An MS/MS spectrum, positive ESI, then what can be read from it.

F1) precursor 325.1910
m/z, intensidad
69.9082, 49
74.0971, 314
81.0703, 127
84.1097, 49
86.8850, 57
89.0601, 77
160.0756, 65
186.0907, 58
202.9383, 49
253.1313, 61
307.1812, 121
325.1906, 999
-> Ion formula C20H25N2O2+; adduct and structure open. (p = 1.00). Elutes at 2.2 min.
Peaks:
  m/z 74.0971 C4H12N+
  m/z 81.0703 C6H9+
  m/z 160.0756 C10H10NO+
  m/z 186.0907 C12H12NO+
  m/z 307.1812 C20H23N2O+ (loss of H2O)
  m/z 325.1906 precursor

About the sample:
Source given for the study: environmental samples
Acquired on: Q Exactive HF
Preparation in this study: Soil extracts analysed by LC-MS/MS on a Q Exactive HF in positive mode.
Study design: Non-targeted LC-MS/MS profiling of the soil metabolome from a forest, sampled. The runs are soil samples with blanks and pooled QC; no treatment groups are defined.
Method: positive mode LC-MS/MS, Q Exactive HF
Material: forest soil
Setting: forest
Dataset: Tuebingen Forest Soil Meta-Metabolome
Keywords: Soil, Meta-Metabolome
